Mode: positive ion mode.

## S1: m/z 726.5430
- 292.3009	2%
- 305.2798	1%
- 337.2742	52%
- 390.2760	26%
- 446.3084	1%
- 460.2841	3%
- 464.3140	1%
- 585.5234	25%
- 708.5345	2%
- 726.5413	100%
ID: Lipid PE O-36:4 (C41H76NO7P, [M+H]+); chains and positions are not fixed. RT = 411 s.
Annotated peaks: 292.3009 C20H38N+; 337.2742 C21H37O3+; 390.2760 C20H41NO4P+; 460.2841 C23H43NO6P+; 585.5234 C39H69O3+; 708.5345 C41H75NO6P+ (loss of H2O); 726.5413 C41H77NO7P+ (precursor)

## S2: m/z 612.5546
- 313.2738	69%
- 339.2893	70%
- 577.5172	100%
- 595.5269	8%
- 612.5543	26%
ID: DG 16:0_18:1, C37H70O5, [M+NH4]+; diacylglycerol by its class-specific fragments. RT = 479 s.
Annotated peaks: 313.2738 C19H37O3+; 339.2893 C21H39O3+; 577.5172 C37H69O4+ (loss of H2O + NH3); 595.5269 C37H71O5+ (loss of NH3); 612.5543 C37H74NO5+ (precursor)

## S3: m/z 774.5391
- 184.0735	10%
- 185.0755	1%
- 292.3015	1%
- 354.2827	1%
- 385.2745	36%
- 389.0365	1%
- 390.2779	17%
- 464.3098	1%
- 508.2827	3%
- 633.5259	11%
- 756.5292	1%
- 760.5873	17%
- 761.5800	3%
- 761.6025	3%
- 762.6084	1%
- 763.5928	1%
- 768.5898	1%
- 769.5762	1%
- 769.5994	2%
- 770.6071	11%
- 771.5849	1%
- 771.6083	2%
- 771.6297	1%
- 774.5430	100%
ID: The ion is C45H77NO7P+. Class: Glycerophospholipids. RT = 404 s.
Annotated peaks: 184.0735 C5H15NO4P+; 292.3015 C20H38N+; 508.2827 C27H43NO6P+; 633.5259 C43H69O3+; 774.5430 C45H77NO7P+ (precursor)

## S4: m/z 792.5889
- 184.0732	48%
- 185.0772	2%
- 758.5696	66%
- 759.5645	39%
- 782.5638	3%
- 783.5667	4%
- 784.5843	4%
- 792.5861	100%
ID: ether phosphatidylcholine; PC O-38:6; C46H82NO7P; [M+H]+. RT = 376 s.
Annotated peaks: 184.0732 C5H15NO4P+; 792.5861 C46H83NO7P+ (precursor)

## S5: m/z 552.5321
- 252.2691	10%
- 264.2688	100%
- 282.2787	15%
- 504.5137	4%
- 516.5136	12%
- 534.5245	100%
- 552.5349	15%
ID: Fragments are those of a ceramide. Mass fits Cer 18:1;O2/17:0, C35H69NO3, as [M+H]+. Double-bond positions are not determined. RT = 428 s.
Annotated peaks: 252.2691 C17H34N+; 264.2688 C18H34N+; 282.2787 C18H36NO+; 516.5136 C35H66NO+ (loss of 2 H2O); 534.5245 C35H68NO2+ (loss of H2O); 552.5349 C35H70NO3+ (precursor)

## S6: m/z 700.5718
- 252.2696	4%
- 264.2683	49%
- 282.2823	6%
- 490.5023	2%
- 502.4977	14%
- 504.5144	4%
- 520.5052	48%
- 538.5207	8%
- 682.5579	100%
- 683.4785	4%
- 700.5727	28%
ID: Lipid: HexCer 18:1;O2/16:0 (C40H77NO8, [M+H]+). Double-bond positions are not determined. RT = 372 s.
Annotated peaks: 252.2696 C17H34N+; 264.2683 C18H34N+; 502.4977 C34H64NO+; 504.5144 C34H66NO+; 538.5207 C34H68NO3+; 682.5579 C40H76NO7+ (loss of H2O); 700.5727 C40H78NO8+ (precursor)

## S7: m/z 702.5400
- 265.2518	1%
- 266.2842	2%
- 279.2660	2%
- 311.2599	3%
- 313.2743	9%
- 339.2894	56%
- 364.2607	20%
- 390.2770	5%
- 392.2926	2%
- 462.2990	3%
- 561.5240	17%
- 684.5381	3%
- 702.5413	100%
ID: Ion C39H77NO7P+, likely [M+H]+ of C39H76NO7P; structure open. RT = 431 s.
Annotated peaks: 266.2842 C18H36N+; 311.2599 C19H35O3+; 313.2743 C19H37O3+; 339.2894 C21H39O3+; 364.2607 C18H39NO4P+; 390.2770 C20H41NO4P+; 462.2990 C23H45NO6P+; 561.5240 C37H69O3+; 684.5381 C39H75NO6P+ (loss of H2O); 702.5413 C39H77NO7P+ (precursor)

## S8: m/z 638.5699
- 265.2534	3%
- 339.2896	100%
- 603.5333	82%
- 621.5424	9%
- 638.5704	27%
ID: Level 3: DG 18:1_18:1 | C39H72O5 | [M+NH4]+. RT = 485 s.
Annotated peaks: 339.2896 C21H39O3+; 603.5333 C39H71O4+ (loss of H2O + NH3); 621.5424 C39H73O5+ (loss of NH3); 638.5704 C39H76NO5+ (precursor)

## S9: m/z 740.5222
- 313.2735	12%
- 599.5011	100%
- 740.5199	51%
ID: The ion is C41H75NO8P+. RT = 383 s.
Annotated peaks: 313.2735 C19H37O3+; 599.5011 C39H67O4+; 740.5199 C41H75NO8P+ (precursor)

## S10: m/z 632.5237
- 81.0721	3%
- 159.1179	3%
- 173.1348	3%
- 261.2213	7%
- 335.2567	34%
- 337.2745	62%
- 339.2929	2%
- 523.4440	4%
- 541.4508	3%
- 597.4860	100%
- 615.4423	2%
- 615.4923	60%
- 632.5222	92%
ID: diacylglycerol; DG 18:2_18:3; C39H66O5; [M+NH4]+. RT = 421 s.
Annotated peaks: 261.2213 C18H29O+; 335.2567 C21H35O3+; 337.2745 C21H37O3+; 597.4860 C39H65O4+ (loss of H2O + NH3); 632.5222 C39H70NO5+ (precursor)

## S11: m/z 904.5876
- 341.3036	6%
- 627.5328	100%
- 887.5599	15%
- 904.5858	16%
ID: Ion C47H87NO13P+, likely [M+NH4]+ of C47H83O13P; structure open. Class: Glycerophospholipids. RT = 359 s.
Annotated peaks: 341.3036 C21H41O3+; 627.5328 C41H71O4+; 887.5599 C47H84O13P+ (loss of NH3); 904.5858 C47H87NO13P+ (precursor)

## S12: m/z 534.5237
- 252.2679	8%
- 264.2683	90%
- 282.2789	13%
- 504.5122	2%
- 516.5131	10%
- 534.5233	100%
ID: The ion is C35H68NO2+. Class: Sphingolipids. RT = 431 s.
Annotated peaks: 252.2679 C17H34N+; 264.2683 C18H34N+; 282.2789 C18H36NO+; 516.5131 C35H66NO+ (loss of H2O); 534.5233 C35H68NO2+ (precursor)

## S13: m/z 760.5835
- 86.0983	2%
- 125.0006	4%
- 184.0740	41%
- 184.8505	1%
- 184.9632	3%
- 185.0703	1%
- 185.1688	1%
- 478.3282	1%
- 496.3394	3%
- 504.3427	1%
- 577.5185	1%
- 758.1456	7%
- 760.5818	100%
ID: Fragments are those of a phosphatidylcholine. Mass fits PC 34:1, C42H82NO8P, as [M+H]+. RT = 398 s.
Annotated peaks: 125.0006 C2H6O4P+; 184.0740 C5H15NO4P+; 496.3394 C24H51NO7P+; 760.5818 C42H83NO8P+ (precursor)

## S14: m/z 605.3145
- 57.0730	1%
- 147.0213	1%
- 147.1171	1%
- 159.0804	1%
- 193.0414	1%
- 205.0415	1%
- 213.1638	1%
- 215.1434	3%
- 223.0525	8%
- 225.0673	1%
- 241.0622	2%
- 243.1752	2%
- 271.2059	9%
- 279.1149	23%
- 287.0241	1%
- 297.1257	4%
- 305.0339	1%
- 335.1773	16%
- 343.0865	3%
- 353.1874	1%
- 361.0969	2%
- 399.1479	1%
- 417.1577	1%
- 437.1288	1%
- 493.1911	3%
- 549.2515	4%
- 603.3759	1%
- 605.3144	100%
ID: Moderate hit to Bis (2,4-di-tert-butylphenyl) pentaerythritol diphosphite, CC(C)(C)c1ccc(OP2OCC3(CO2)COP(Oc2ccc(C(C)(C)C)cc2C(C)(C)C)OC3)c(C(C)(C)C)c1; C33H50O6P2 as [M+H]+. The formula is firmer than the structure. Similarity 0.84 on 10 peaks. RT = 441 s.
Annotated peaks: 159.0804 C11H11O+; 213.1638 C16H21+; 215.1434 C15H19O+; 223.0525 C11H12O3P+; 243.1752 C17H23O+; 271.2059 C19H27O+; 279.1149 C15H20O3P+; 605.3144 C33H51O6P2+ (precursor)

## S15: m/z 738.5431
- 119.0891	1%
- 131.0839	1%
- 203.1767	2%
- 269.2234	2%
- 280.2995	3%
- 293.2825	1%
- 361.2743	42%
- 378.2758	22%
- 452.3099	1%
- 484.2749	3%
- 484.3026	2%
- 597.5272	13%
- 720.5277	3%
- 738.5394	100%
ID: Ion C42H77NO7P+, likely [M+H]+ of C42H76NO7P; structure open. Class: Glycerophospholipids. RT = 416 s.
Annotated peaks: 280.2995 C19H38N+; 361.2743 C23H37O3+; 378.2758 C19H41NO4P+; 597.5272 C40H69O3+; 738.5394 C42H77NO7P+ (precursor)

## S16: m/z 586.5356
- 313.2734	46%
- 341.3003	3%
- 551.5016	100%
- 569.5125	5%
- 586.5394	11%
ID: DG 16:0_16:0, C35H68O5, [M+NH4]+; diacylglycerol by its class-specific fragments. RT = 479 s.
Annotated peaks: 313.2734 C19H37O3+; 551.5016 C35H67O4+ (loss of H2O + NH3); 569.5125 C35H69O5+ (loss of NH3); 586.5394 C35H72NO5+ (precursor)

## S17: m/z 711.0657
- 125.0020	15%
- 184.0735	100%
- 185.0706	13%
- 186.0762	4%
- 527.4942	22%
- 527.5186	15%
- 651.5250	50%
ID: No annotation. RT = 350 s

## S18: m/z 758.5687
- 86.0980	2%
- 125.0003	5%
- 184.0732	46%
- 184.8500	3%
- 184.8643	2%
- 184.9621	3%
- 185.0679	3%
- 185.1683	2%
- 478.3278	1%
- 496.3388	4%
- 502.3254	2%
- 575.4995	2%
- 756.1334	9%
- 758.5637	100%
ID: PC 34:2, C42H80NO8P, [M+H]+; phosphatidylcholine by its class-specific fragments. RT = 373 s.
Annotated peaks: 125.0003 C2H6O4P+; 184.0732 C5H15NO4P+; 496.3388 C24H51NO7P+; 758.5637 C42H81NO8P+ (precursor)

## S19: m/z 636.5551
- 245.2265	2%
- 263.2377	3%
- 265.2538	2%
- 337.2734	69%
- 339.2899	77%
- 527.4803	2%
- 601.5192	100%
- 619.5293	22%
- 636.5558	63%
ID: diacylglycerol; DG 18:1_18:2; C39H70O5; [M+NH4]+. RT = 461 s.
Annotated peaks: 337.2734 C21H37O3+; 339.2899 C21H39O3+; 601.5192 C39H69O4+ (loss of H2O + NH3); 619.5293 C39H71O5+ (loss of NH3); 636.5558 C39H74NO5+ (precursor)

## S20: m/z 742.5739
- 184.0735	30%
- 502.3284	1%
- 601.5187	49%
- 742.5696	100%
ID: ether phosphatidylcholine; PC O-34:3; C42H80NO7P; [M+H]+. RT = 390 s.
Annotated peaks: 184.0735 C5H15NO4P+; 601.5187 C39H69O4+; 742.5696 C42H81NO7P+ (precursor)

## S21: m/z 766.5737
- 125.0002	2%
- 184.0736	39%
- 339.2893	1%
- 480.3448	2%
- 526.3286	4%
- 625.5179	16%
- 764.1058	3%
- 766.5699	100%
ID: Level 3: PC O-36:5 | C44H80NO7P | [M+H]+. RT = 391 s.
Annotated peaks: 184.0736 C5H15NO4P+; 480.3448 C24H51NO6P+; 526.3286 C28H49NO6P+; 766.5699 C44H81NO7P+ (precursor)

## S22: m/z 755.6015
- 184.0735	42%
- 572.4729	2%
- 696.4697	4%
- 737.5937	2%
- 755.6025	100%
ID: SM 38:3;O2, C43H83N2O6P, [M+H]+; sphingomyelin by its class-specific fragments. Sum composition; the individual chains are not resolved. RT = 368 s.
Annotated peaks: 184.0735 C5H15NO4P+; 737.5937 C43H82N2O5P+ (loss of H2O); 755.6025 C43H84N2O6P+ (precursor)

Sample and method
Sample origin: Homo sapiens
This injection: time: visit 1; clinical group: metabolic syndrome; material: plasma
Project: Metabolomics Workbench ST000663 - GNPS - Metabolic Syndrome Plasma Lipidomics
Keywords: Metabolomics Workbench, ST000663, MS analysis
